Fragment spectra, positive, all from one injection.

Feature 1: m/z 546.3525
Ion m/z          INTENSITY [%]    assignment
59.0604          9.2
88.1118          16.5             C5H14N+
104.1068         74.9             C5H14NO+
177.1820         9.0
269.3350         9.1
386.7786         10.1
487.2781         100.0            C23H45NaO7P+ (loss of C3H9N)
Interpretation: The ion is C26H54NNaO7P+. Likely class: Glycerophospholipids. Eluted at 241 s. CE 30.

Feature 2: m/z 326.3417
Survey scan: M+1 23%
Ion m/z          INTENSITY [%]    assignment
62.0600          3.4              C2H8NO+
95.0855          1.8
109.1010         1.2
266.2831         1.3
284.2945         52.6             C18H38NO+ (loss of C3H6)
285.2979         1.6
308.3320         1.5
326.3416         100.0            C21H44NO+ (precursor)
Interpretation: Likely formula C21H43NO ([M+H]+, ion C21H44NO+). Eluted at 242 s. CE 30.
Chance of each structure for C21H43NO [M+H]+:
  0.22 N-propan-2-yloctadecanamide, CCCCCCCCCCCCCCCCCC(=O)NC(C)C
  0.78 not listed

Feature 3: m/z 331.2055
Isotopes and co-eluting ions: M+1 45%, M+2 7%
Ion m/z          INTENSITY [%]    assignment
59.0603          4.2
85.9161          3.3
119.0852         16.4             C9H11+
124.8487         3.1
142.0783         3.3              C11H10+•
145.1015         5.4              C11H13+
153.0579         3.3
197.1329         6.5              C15H17+
298.1709         6.7              C23H22+•
308.9340         3.1
313.1957         11.1
331.2057         100.0            C24H27O+ (precursor)
Interpretation: Likely formula C24H26O ([M+H]+, ion C24H27O+). Likely class: Benzene and substituted derivatives. Eluted at 243 s. CE 30.
Chance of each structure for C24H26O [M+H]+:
  0.28 2,6-bis[(3,4-dimethylphenyl)methylidene]cyclohexan-1-one, Cc1ccc(C=C2CCCC(=Cc3ccc(C)c(C)c3)C2=O)cc1C
  0.07 2,6-bis[(2,4-dimethylphenyl)methylidene]cyclohexan-1-one, Cc1ccc(C=C2CCCC(=Cc3ccc(C)cc3C)C2=O)c(C)c1
  0.05 Cc1cc(C)cc(C=C2CCCC(=Cc3cc(C)cc(C)c3)C2=O)c1 (in silico)
  0.04 2,6-bis[(2,5-dimethylphenyl)methylidene]cyclohexan-1-one, Cc1ccc(C)c(C=C2CCCC(=Cc3cc(C)ccc3C)C2=O)c1
  0.56 not listed

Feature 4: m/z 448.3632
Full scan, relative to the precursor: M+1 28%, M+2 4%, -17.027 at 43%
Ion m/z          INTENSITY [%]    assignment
57.0335          10.1             C3H5O+
59.0605          7.8
75.0440          12.7             C3H7O2+
88.1118          30.2
95.0851          7.7              C7H11+
97.0642          9.7              C6H9O+
109.1005         7.8              C8H13+
131.0703         12.1             C6H11O3+
158.8354         6.6
247.2409         11.8
265.2531         24.2
339.2896         100.0            C21H39O3+
413.3274         34.5
Interpretation: The ion is C24H50NO6+. Likely class: Glycerolipids. Eluted at 244 s. CE 30.

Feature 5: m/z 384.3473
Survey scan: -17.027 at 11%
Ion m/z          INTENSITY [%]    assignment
56.9475          6.5
88.1121          17.0             C5H14N+
184.0734         11.3
191.8110         6.8
227.2011         12.8
244.2267         11.6             C14H30NO2+
284.2580         63.4             C17H34NO2+
338.3421         17.9
384.3466         100.0            C23H46NO3+ (precursor)
Interpretation: Likely formula C23H45NO3 ([M+H]+, ion C23H46NO3+). Eluted at 246 s. CE 30.

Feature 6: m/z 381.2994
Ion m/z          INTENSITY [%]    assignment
55.0542          14.4             C4H7+
57.0699          10.5             C4H9+
59.9201          7.4
67.0541          17.6             C5H7+
69.0698          32.2             C5H9+
81.0643          9.3
81.0695          40.3             C6H9+
83.0853          48.4             C6H11+
85.1009          9.5              C6H13+
85.9044          9.2
95.0854          58.0             C7H11+
97.1009          44.1             C7H13+
109.0654         12.9             C7H9O+
109.1010         37.5             C8H13+
111.1168         25.3             C8H15+
121.1013         21.5             C9H13+
123.1168         26.7             C9H15+
135.1162         17.2             C10H15+
137.1326         12.8             C10H17+
202.1057         12.0
265.2527         29.7             C18H33O+
381.2990         100.0            C23H41O4+ (precursor)
Interpretation: The ion is C23H41O4+. Likely class: Glycerolipids. Eluted at 247 s. CE 30.

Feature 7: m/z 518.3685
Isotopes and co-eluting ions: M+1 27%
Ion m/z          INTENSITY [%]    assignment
117.0544         3.3
159.0651         100.0            C7H11O4+
160.0684         2.0
265.2523         5.9              C18H33O+
381.2999         49.5             C23H41O4+
382.3022         3.0
Interpretation: The ion is C27H52NO8+. Eluted at 248 s. CE 30.

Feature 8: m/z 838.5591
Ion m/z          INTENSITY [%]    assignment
184.0731         100.0            C5H15NO4P+
185.0765         3.9
655.4401         4.3
Interpretation: The ion is C46H81NO10P+. Likely class: Glycerophospholipids. Eluted at 250 s. CE 30.

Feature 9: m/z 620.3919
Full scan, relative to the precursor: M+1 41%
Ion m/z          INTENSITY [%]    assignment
86.0963          2.5
124.0754         4.5              C7H10NO+
184.0520         3.9
184.0730         100.0            C5H15NO4P+
341.3052         2.9
395.3111         2.1
474.0862         2.1
479.3758         2.4
620.3937         6.3              C31H59NO9P+ (precursor)
Interpretation: The ion is C31H59NO9P+. Likely class: Glycerophospholipids. Eluted at 252 s. CE 30.

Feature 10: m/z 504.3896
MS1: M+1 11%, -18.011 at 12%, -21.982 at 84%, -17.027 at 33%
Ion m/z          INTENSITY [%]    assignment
87.0433          40.2             C4H7O2+
88.1121          98.1
131.0707         100.0            C6H11O3+
135.1161         35.8             C10H15+
265.2491         45.3
339.2882         61.0             C21H39O3+
370.9247         33.1
461.2589         56.4
469.3524         46.9             C27H49O6+ (loss of H2O + NH3)
Interpretation: The ion is C27H54NO7+. Eluted at 254 s. CE 30.

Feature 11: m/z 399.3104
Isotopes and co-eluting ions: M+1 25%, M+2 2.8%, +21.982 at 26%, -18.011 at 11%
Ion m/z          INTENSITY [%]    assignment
57.0699          8.8              C4H9+
71.0854          12.4             C5H11+
107.8652         2.5
111.0438         42.7             C6H7O2+
113.1323         3.7
115.0869         5.0
157.0493         100.0            C7H9O4+
203.9115         2.8
299.3152         4.5
367.3331         3.2
Interpretation: Likely formula C23H42O5 ([M+H]+, ion C23H43O5+). Likely class: Fatty Acyls. Eluted at 262 s. CE 30.

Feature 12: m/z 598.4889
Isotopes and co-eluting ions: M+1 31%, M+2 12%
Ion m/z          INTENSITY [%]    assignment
88.1119          22.8
89.0594          100.0
91.0222          20.4
133.0860         80.2
173.0831         20.2             C11H11NO+•
177.1121         26.2
Interpretation: The ion is C31H68NO9+. Eluted at 262 s. CE 30.

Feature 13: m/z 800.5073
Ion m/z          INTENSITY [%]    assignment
86.0962          2.4
184.0521         3.0
184.0733         100.0            C5H15NO4P+
184.0952         2.4
185.0767         3.9
327.2898         3.6
Interpretation: The ion is C42H75NO11P+. Eluted at 265 s. CE 30.

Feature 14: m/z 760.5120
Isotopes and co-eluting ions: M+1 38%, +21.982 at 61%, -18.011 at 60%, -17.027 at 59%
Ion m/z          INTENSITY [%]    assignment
86.0965          2.9
123.0802         2.4
132.8408         2.2
148.8380         2.2
184.0520         3.2
184.0731         100.0            C5H15NO4P+
185.0763         3.5
590.6304         2.7
687.8968         2.3
Interpretation: [M+H]+ of PS 34:2, C40H74NO10P. Eluted at 266 s. CE 30.

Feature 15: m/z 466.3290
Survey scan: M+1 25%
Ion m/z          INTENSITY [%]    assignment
155.0103         5.7              C3H8O5P+
294.3152         100.0            C20H40N+
295.3180         4.4
312.3258         41.2             C20H42NO+
392.2917         10.7             C20H43NO4P+ (loss of C3H6O2)
448.3184         21.3             C23H47NO5P+ (loss of H2O)
466.3293         26.9             C23H49NO6P+ (precursor)
Interpretation: Likely formula C23H48NO6P ([M+H]+, ion C23H49NO6P+). Likely class: Glycerophospholipids. Eluted at 272 s. CE 30.

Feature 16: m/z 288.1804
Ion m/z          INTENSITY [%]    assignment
67.0090          11.7
77.9074          12.3
88.0755          31.4             C4H10NO+
97.0954          12.7
106.0859         100.0            C4H12NO2+
113.0598         16.1             C6H9O2+
162.8291         11.6
Interpretation: The ion is C14H26NO5+. Eluted at 272 s. CE 30.

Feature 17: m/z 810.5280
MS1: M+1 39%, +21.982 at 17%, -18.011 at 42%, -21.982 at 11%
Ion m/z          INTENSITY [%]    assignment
86.0966          4.3              C5H12N+
184.0732         100.0            C5H15NO4P+
Interpretation: The ion is C44H77NO10P+. Likely class: Glycerophospholipids. Eluted at 275 s. CE 30.
Chance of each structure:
  0.16 PC(DiMe(9,3)/DiMe(9,3)), CCCc1oc(CCCCCCCCC(=O)OCC(COP(=O)(O)OCC[N+](C)(C)C)OC(=O)CCCCCCCCc2oc(CCC)c(C)c2C)c(C)c1C as [M]+
  0.05 CCCCCC(=O)C=CC=CCCCCCCCC(=O)OCC(COP(=O)(O)OCC[N+](C)(C)C)OC(=O)CCCCCCCCc1oc(CCC)c(C)c1C as [M+H]+
  0.05 CCCCCC(=O)C=CC=CCCCCCCCC(=O)OC(COC(=O)CCCCCCCCc1oc(CCC)c(C)c1C)COP(=O)(O)OCC[N+](C)(C)C as [M+H]+
  0.04 CCCCCC=CCC1C=CC(=O)C1=CC1OC1CCCC(=O)OC(COC(=O)CCCCCCCCCCCCCCC)COP(=O)(O)OCC[N+](C)(C)C as [M]+
  0.04 CCC=CCC=CC=CC(O)CCCCCCCC(=O)OC(COC(=O)CCCCCCCCc1oc(CCC)c(C)c1C)COP(=O)(O)OCC[N+](C)(C)C as [M+H]+
  0.66 not listed

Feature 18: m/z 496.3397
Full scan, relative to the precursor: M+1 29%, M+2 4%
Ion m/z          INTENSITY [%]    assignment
62.0599          7.5              C2H8NO+
89.0596          15.8
125.9633         7.8
133.0859         16.8
155.0111         7.3
283.1758         10.8
324.3253         8.8              C21H42NO+
355.3205         100.0            C22H43O3+
Interpretation: LPE 19:0, C24H50NO7P, [M+H]+; lysophosphatidylethanolamine by its class-specific fragments. Eluted at 276 s. CE 30.

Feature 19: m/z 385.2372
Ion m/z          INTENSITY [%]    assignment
88.1122          61.7
101.9231         26.3
109.0652         43.4             C7H9O+
112.8434         32.4
112.9733         34.2
339.2310         83.0             C23H31O2+ (loss of CH2O2)
367.2270         100.0            C24H31O3+ (loss of H2O)
Interpretation: The ion is C24H33O4+. Eluted at 281 s. CE 30.

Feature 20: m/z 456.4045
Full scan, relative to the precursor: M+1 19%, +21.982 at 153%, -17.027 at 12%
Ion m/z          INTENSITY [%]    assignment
60.0803          13.9             C3H10N+
73.9074          12.0
85.0281          75.9             C4H5O2+
265.8697         12.3
339.2238         11.5
397.3295         13.4             C24H45O4+ (loss of C3H9N)
401.2238         84.7
456.4055         100.0            C27H54NO4+ (precursor)
Interpretation: [M+H]+ of CAR 20:0, C27H53NO4 (rule-based lipid annotation). Eluted at 283 s. CE 30.

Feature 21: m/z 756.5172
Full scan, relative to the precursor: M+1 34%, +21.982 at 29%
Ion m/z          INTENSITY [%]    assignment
86.0963          2.3
102.1198         2.2
125.0003         2.4
144.8956         2.4
184.0520         3.3
184.0730         100.0            C5H15NO4P+
185.0762         3.7
348.1949         2.2
Interpretation: The ion is C41H75NO9P+. Likely class: Glycerophospholipids. Eluted at 285 s. CE 30.

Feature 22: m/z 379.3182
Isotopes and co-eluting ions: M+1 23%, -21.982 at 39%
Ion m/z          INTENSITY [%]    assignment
59.0602          5.4
83.0102          6.2              C2H4NaO2+
91.9069          3.9
113.0596         4.4              C6H9O2+
319.2990         6.5              C22H39O+ (loss of H5NaO2)
379.3182         100.0            C22H44NaO3+ (precursor)
Interpretation: Likely formula C22H44O3 ([M+Na]+, ion C22H44NaO3+). Another ion of the same compound would help confirm this. Eluted at 293 s. CE 30.

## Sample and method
Acquired on: Thermo Orbitrap ID-X Tribrid
Run type: pooled QC
Method: positive mode lipidomics, C18
Sample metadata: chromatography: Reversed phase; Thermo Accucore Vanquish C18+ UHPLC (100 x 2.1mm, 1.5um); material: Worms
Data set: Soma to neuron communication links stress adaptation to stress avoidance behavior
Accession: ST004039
